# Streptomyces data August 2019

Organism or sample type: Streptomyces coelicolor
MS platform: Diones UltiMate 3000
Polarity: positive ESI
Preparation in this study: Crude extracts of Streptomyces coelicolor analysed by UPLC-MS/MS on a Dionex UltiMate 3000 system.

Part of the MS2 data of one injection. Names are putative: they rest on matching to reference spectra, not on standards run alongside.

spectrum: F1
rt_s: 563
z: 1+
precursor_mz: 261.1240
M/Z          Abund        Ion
52.0446      406
70.0660      9580         C4H8N+ pyrrolinium (proline/pyrrolidine immonium)
86.0971      2625
98.0605      1270         C5H8NO+
102.0554     682
107.0494     2201         C7H7O+ hydroxybenzyl
113.0709     466          C5H9N2O+
130.0654     571
132.1018     1667
136.0757     10000        C8H10NO+ tyrosine immonium
147.0435     574          C9H7O2+
154.0741     463
155.0810     2473         C7H11N2O2+
233.1282     1062         C13H17N2O2+ (loss of CO)
261.1233     9946         C14H17N2O3+ (precursor)
Call: Neutral formula C14H16N2O3 ([M+H]+); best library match cyclo(tyrosyl-prolyl), SMILES O=C1C(Cc2ccc(O)cc2)N=C(O)C2CCCN12.

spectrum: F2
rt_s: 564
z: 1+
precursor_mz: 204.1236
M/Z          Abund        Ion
69.0707      894          C5H9+
72.0451      1871         C3H6NO+
86.0607      1478         C4H8NO+
90.0556      10000        C3H8NO2+
116.0343     500          C4H6NO3+ (loss of C5H12O)
116.1075     569          C6H14NO+ (loss of C3H4O3)
126.0911     446          C7H12NO+ (loss of C2H6O3)
132.0457     419
144.1017     1836         C7H14NO2+ (loss of C2H4O2)
168.1012     464          C9H14NO2+ (loss of 2 H2O)
186.1124     7969         C9H16NO3+ (loss of H2O)
204.1228     1342         C9H18NO4+ (precursor)
Call: Ion formula C9H18NO4+; adduct and structure open. Estimated probability 1.00.

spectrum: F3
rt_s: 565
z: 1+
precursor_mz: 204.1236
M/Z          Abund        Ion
69.0707      657          C5H9+
72.0452      1539         C3H6NO+
86.0607      1234         C4H8NO+
90.0556      10000        C3H8NO2+
116.0344     629          C4H6NO3+ (loss of C5H12O)
116.1075     1025         C6H14NO+ (loss of C3H4O3)
121.1103     428
132.1010     511
140.1065     479          C8H14NO+ (loss of CH2O2 + H2O)
144.1019     1541         C7H14NO2+ (loss of C2H4O2)
158.0600     425
160.0742     546
186.0542     490
186.1123     7744         C9H16NO3+ (loss of H2O)
204.1228     1124         C9H18NO4+ (precursor)
Call: Ion formula C9H18NO4+; adduct and structure open. Likely class: Carboxylic acids and derivatives. Estimated probability 1.00.

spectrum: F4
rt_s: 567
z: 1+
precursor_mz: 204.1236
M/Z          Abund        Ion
69.0708      552          C5H9+
72.0453      2268         C3H6NO+
81.0344      428          C5H5O+
86.0608      2173         C4H8NO+
90.0556      10000        C3H8NO2+
116.0346     471          C4H6NO3+ (loss of C5H12O)
116.1072     997          C6H14NO+ (loss of C3H4O3)
141.0538     421          C7H9O3+ (loss of C2H9NO)
144.1019     1552         C7H14NO2+ (loss of C2H4O2)
167.0733     506
186.1122     7969         C9H16NO3+ (loss of H2O)
204.1230     1665         C9H18NO4+ (precursor)
Call: Ion formula C9H18NO4+; adduct and structure open. Estimated probability 1.00.

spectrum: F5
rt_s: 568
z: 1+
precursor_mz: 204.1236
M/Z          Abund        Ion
69.0707      606          C5H9+
72.0453      1632         C3H6NO+
86.0607      2627         C4H8NO+
87.0812      575          C5H11O+
90.0555      10000        C3H8NO2+
98.0242      306
116.0346     335
116.1072     1129         C6H14NO+ (loss of C3H4O3)
144.1024     1666         C7H14NO2+ (loss of C2H4O2)
158.1177     435          C8H16NO2+ (loss of CH2O2)
168.1026     302
186.1124     8828         C9H16NO3+ (loss of H2O)
204.1227     1107         C9H18NO4+ (precursor)
Call: Ion formula C9H18NO4+; adduct and structure open. Estimated probability 1.00.

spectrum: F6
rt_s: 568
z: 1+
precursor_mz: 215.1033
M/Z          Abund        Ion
72.0816      7856         C4H10N+
98.0242      3340         C4H4NO2+
152.0706     1276         C8H10NO2+ (loss of CH5NO2)
155.0338     1885         C7H7O4+ (loss of C2H8N2)
169.0498     486          C8H9O4+ (loss of CH6N2)
169.0971     10000        C8H13N2O2+ (loss of CH2O2)
196.1979     473
197.0441     3906
197.1292     1053
Call: Likely formula C9H14N2O4 ([M+H]+, ion C9H15N2O4+). Estimated probability 0.99.
Candidates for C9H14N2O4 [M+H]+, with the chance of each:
  CC(C)C(NC(=O)C=CC(N)=O)C(=O)O (in silico), p=0.14
  CC(C)C(N=C(N)C=CC(=O)O)C(=O)O, p=0.07
  other, p=0.79

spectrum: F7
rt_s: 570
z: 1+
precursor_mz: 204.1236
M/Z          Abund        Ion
69.0708      765          C5H9+
72.0452      1687         C3H6NO+
81.0341      424          C5H5O+
83.0498      481          C5H7O+
86.0607      2152         C4H8NO+
87.0807      660          C5H11O+
90.0556      10000        C3H8NO2+
109.0714     442
111.1202     341
116.1071     784          C6H14NO+ (loss of C3H4O3)
140.1068     616          C8H14NO+ (loss of CH2O2 + H2O)
144.1019     1909         C7H14NO2+ (loss of C2H4O2)
186.1124     8149         C9H16NO3+ (loss of H2O)
204.1229     1260         C9H18NO4+ (precursor)
Call: Ion formula C9H18NO4+; adduct and structure open. Estimated probability 1.00.

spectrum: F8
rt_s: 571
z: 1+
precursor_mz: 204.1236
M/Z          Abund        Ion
69.0708      955          C5H9+
72.0452      1653         C3H6NO+
81.0342      493          C5H5O+
86.0607      3198         C4H8NO+
87.0809      651          C5H11O+
90.0556      10000        C3H8NO2+
104.0712     599          C4H10NO2+
114.8431     408
116.0341     651          C4H6NO3+ (loss of C5H12O)
116.1073     1182         C6H14NO+ (loss of C3H4O3)
130.0867     357
144.1014     2155         C7H14NO2+ (loss of C2H4O2)
186.1124     9131         C9H16NO3+ (loss of H2O)
204.1228     1065         C9H18NO4+ (precursor)
Call: Ion formula C9H18NO4+; adduct and structure open. Estimated probability 1.00.

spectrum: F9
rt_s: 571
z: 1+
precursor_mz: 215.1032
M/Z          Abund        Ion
70.0298      305
72.0816      8198         C4H10N+
98.0244      2893         C4H4NO2+
152.0709     801          C8H10NO2+ (loss of CH5NO2)
155.0340     1318         C7H7O4+ (loss of C2H8N2)
169.0971     10000        C8H13N2O2+ (loss of CH2O2)
197.0441     3884
197.1284     1482
Call: Likely formula C9H14N2O4 ([M+H]+, ion C9H15N2O4+). Estimated probability 0.99.
Candidates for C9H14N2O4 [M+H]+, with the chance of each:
  CC(C)C(NC(=O)C=CC(N)=O)C(=O)O (in silico), p=0.14
  CC(C)C(N=C(N)C=CC(=O)O)C(=O)O, p=0.07
  other, p=0.79

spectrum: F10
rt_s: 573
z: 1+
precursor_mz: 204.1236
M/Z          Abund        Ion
69.0346      397
69.0709      571          C5H9+
72.0453      1292         C3H6NO+
83.0499      535          C5H7O+
86.0606      2747         C4H8NO+
87.0814      611          C5H11O+
90.0555      10000        C3H8NO2+
97.0655      273
98.0245      412          C4H4NO2+
116.0350     375
116.1076     792          C6H14NO+ (loss of C3H4O3)
144.1023     1527         C7H14NO2+ (loss of C2H4O2)
158.1172     469          C8H16NO2+ (loss of CH2O2)
168.1020     493          C9H14NO2+ (loss of 2 H2O)
186.1123     8823         C9H16NO3+ (loss of H2O)
204.1236     1039         C9H18NO4+ (precursor)
Call: Ion formula C9H18NO4+; adduct and structure open. Likely class: Carboxylic acids and derivatives. Estimated probability 1.00.

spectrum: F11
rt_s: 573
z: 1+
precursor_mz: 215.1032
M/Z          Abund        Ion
52.0333      345
70.0294      624          C3H4NO+
72.0816      8320         C4H10N+
74.0768      359
98.0243      4167         C4H4NO2+
107.8899     333
152.0701     1093         C8H10NO2+ (loss of CH5NO2)
155.0336     1552         C7H7O4+ (loss of C2H8N2)
169.0970     10000        C8H13N2O2+ (loss of CH2O2)
197.0442     4517
197.1279     1400
Call: Likely formula C9H14N2O4 ([M+H]+, ion C9H15N2O4+). Estimated probability 0.99.
Candidates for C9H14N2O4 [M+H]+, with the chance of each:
  CC(C)C(NC(=O)C=CC(N)=O)C(=O)O (in silico), p=0.14
  CC(C)C(N=C(N)C=CC(=O)O)C(=O)O, p=0.07
  other, p=0.79

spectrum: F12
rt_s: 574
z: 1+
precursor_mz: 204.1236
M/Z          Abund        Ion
62.0590      373
69.0709      619          C5H9+
72.0452      1746         C3H6NO+
83.0499      532          C5H7O+
86.0605      3401         C4H8NO+
90.0556      10000        C3H8NO2+
116.0346     512          C4H6NO3+ (loss of C5H12O)
116.1074     604          C6H14NO+ (loss of C3H4O3)
117.9579     434
139.9823     425
144.1019     1959         C7H14NO2+ (loss of C2H4O2)
158.1173     856          C8H16NO2+ (loss of CH2O2)
186.1123     9331         C9H16NO3+ (loss of H2O)
204.1237     1428         C9H18NO4+ (precursor)
Call: Ion formula C9H18NO4+; adduct and structure open. Likely class: Carboxylic acids and derivatives. Estimated probability 1.00.

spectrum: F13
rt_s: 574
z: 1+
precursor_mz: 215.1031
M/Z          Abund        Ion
72.0816      8174         C4H10N+
83.9421      325
98.0241      3127         C4H4NO2+
152.0704     1074         C8H10NO2+ (loss of CH5NO2)
155.0337     1831         C7H7O4+ (loss of C2H8N2)
169.0970     10000        C8H13N2O2+ (loss of CH2O2)
197.0444     5566
197.1287     1202
Call: Likely formula C9H14N2O4 ([M+H]+, ion C9H15N2O4+). Estimated probability 0.99.
Candidates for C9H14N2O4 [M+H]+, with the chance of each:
  CC(C)C(NC(=O)C=CC(N)=O)C(=O)O (in silico), p=0.14
  CC(C)C(N=C(N)C=CC(=O)O)C(=O)O, p=0.07
  other, p=0.79

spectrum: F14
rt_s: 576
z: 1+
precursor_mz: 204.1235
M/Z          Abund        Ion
53.0398      273
69.0707      537          C5H9+
72.0452      1527         C3H6NO+
86.0607      2074         C4H8NO+
87.0808      627          C5H11O+
90.0556      10000        C3H8NO2+
98.0243      378
116.0350     533          C4H6NO3+ (loss of C5H12O)
116.1071     1021         C6H14NO+ (loss of C3H4O3)
132.1019     277
140.1072     321
144.1018     1194         C7H14NO2+ (loss of C2H4O2)
158.1181     299
186.1123     7612         C9H16NO3+ (loss of H2O)
204.1229     1160         C9H18NO4+ (precursor)
Call: Ion formula C9H18NO4+; adduct and structure open. Estimated probability 1.00.

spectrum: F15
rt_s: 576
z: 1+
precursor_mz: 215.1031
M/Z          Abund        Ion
72.0816      7505         C4H10N+
98.0241      2683         C4H4NO2+
104.8898     451
109.0838     459
118.0864     836          C5H12NO2+ (loss of C4H3NO2)
155.0335     2325         C7H7O4+ (loss of C2H8N2)
169.0971     10000        C8H13N2O2+ (loss of CH2O2)
180.0285     471
197.0446     7495
197.1279     1382
Call: Likely formula C9H14N2O4 ([M+H]+, ion C9H15N2O4+). Estimated probability 0.99.
Candidates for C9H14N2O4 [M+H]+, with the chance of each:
  CC(C)C(NC(=O)C=CC(N)=O)C(=O)O (in silico), p=0.14
  CC(C)C(N=C(N)C=CC(=O)O)C(=O)O, p=0.07
  other, p=0.79

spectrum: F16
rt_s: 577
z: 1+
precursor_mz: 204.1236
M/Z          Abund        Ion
69.0708      613          C5H9+
72.0452      1141         C3H6NO+
73.0652      272
86.0609      1515         C4H8NO+
87.0811      391
90.0555      10000        C3H8NO2+
98.0243      282
116.0344     506          C4H6NO3+ (loss of C5H12O)
116.1071     613          C6H14NO+ (loss of C3H4O3)
126.0788     259
140.1064     332
144.1018     1794         C7H14NO2+ (loss of C2H4O2)
168.1026     471          C9H14NO2+ (loss of 2 H2O)
186.1124     6646         C9H16NO3+ (loss of H2O)
204.1232     1005         C9H18NO4+ (precursor)
Call: Ion formula C9H18NO4+; adduct and structure open. Estimated probability 1.00.

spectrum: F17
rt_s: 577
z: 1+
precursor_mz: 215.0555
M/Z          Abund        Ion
72.0816      4834
98.0241      2117
152.0708     912
155.0338     3699         C7H7O4+ (loss of C2H4O2)
169.0968     4924
197.0443     10000        C9H9O5+ (loss of H2O)
215.0551     5605         C9H11O6+ (precursor)
Call: Likely formula C9H10O6 ([M+H]+, ion C9H11O6+). Estimated probability 0.96.

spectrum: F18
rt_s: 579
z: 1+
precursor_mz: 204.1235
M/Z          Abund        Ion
69.0706      911          C5H9+
72.0452      1313         C3H6NO+
86.0606      1236         C4H8NO+
87.0810      570          C5H11O+
90.0556      10000        C3H8NO2+
91.8782      455
98.0240      526          C4H4NO2+
116.0347     677          C4H6NO3+ (loss of C5H12O)
116.1067     738          C6H14NO+ (loss of C3H4O3)
144.1018     1393         C7H14NO2+ (loss of C2H4O2)
157.9962     457
168.1012     411          C9H14NO2+ (loss of 2 H2O)
186.1123     8906         C9H16NO3+ (loss of H2O)
204.1234     800          C9H18NO4+ (precursor)
Call: Ion formula C9H18NO4+; adduct and structure open. Likely class: Carboxylic acids and derivatives. Estimated probability 1.00.

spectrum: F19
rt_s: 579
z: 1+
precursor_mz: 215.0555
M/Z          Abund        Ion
72.0816      2253
78.0653      374
98.0243      835
124.1574     536
152.0705     703
155.0340     2742         C7H7O4+ (loss of C2H4O2)
169.0971     2688
185.8153     437
197.0444     10000        C9H9O5+ (loss of H2O)
197.1283     748
204.0327     451
215.0547     5698         C9H11O6+ (precursor)
Call: Likely formula C9H10O6 ([M+H]+, ion C9H11O6+). Estimated probability 0.96.

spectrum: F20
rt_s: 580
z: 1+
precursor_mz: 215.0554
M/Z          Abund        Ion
72.0816      1248
78.0933      349
98.0245      534
155.0336     3276         C7H7O4+ (loss of C2H4O2)
169.0494     568          C8H9O4+ (loss of CH2O2)
169.0968     895
197.0445     10000        C9H9O5+ (loss of H2O)
215.0549     7471         C9H11O6+ (precursor)
Call: Likely formula C9H10O6 ([M+H]+, ion C9H11O6+). Estimated probability 0.96.

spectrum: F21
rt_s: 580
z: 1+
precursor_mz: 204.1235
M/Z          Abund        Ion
53.9403      276
69.0705      709          C5H9+
72.0452      1335         C3H6NO+
81.0338      327
87.0813      439          C5H11O+
90.0555      10000        C3H8NO2+
91.8772      496
97.0653      331
116.0341     391
116.1070     590          C6H14NO+ (loss of C3H4O3)
126.0913     386
139.9819     458
144.1015     1594         C7H14NO2+ (loss of C2H4O2)
186.1123     6074         C9H16NO3+ (loss of H2O)
204.1224     833          C9H18NO4+ (precursor)
Call: Ion formula C9H18NO4+; adduct and structure open. Likely class: Carboxylic acids and derivatives. Estimated probability 1.00.

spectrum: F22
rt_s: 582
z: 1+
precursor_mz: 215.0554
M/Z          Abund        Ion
72.0817      427
91.8772      472
155.0337     3403         C7H7O4+ (loss of C2H4O2)
169.0970     1031
197.0444     10000        C9H9O5+ (loss of H2O)
215.0549     7456         C9H11O6+ (precursor)
Call: Likely formula C9H10O6 ([M+H]+, ion C9H11O6+). Estimated probability 0.73.

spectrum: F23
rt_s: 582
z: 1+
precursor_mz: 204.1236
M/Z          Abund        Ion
57.0646      321
69.0707      544          C5H9+
72.0453      1385         C3H6NO+
86.0968      333
87.0813      604          C5H11O+
90.0556      10000        C3H8NO2+
112.0748     354
116.0342     440          C4H6NO3+ (loss of C5H12O)
116.1070     1077         C6H14NO+ (loss of C3H4O3)
144.1021     1545         C7H14NO2+ (loss of C2H4O2)
158.1168     338
162.8434     393
186.1123     7700         C9H16NO3+ (loss of H2O)
204.1227     988          C9H18NO4+ (precursor)
Call: Ion formula C9H18NO4+; adduct and structure open. Estimated probability 1.00.

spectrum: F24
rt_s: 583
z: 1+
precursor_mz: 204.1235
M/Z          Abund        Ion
60.0818      264
60.8863      263
69.0707      652          C5H9+
72.0453      1583         C3H6NO+
74.0475      254
83.0086      286
86.0605      312
87.0811      487          C5H11O+
90.0556      10000        C3H8NO2+
90.9258      350
98.0239      482          C4H4NO2+
102.1155     447
112.1472     291
116.0341     556          C4H6NO3+ (loss of C5H12O)
116.1073     789          C6H14NO+ (loss of C3H4O3)
144.1021     1965         C7H14NO2+ (loss of C2H4O2)
170.0646     349
186.1123     6001         C9H16NO3+ (loss of H2O)
197.1105     352
204.1227     1214         C9H18NO4+ (precursor)
Call: Ion formula C9H18NO4+; adduct and structure open. Estimated probability 1.00.

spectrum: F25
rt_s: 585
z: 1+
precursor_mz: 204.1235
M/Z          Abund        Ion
53.0398      412
67.0735      295
69.0708      472          C5H9+
72.0452      1654         C3H6NO+
73.9735      336
87.0811      405          C5H11O+
90.0555      10000        C3H8NO2+
116.0346     567          C4H6NO3+ (loss of C5H12O)
116.1073     955          C6H14NO+ (loss of C3H4O3)
140.1723     359
144.1020     1866         C7H14NO2+ (loss of C2H4O2)
186.1124     6841         C9H16NO3+ (loss of H2O)
204.1226     1322         C9H18NO4+ (precursor)
Call: Ion formula C9H18NO4+; adduct and structure open. Estimated probability 1.00.
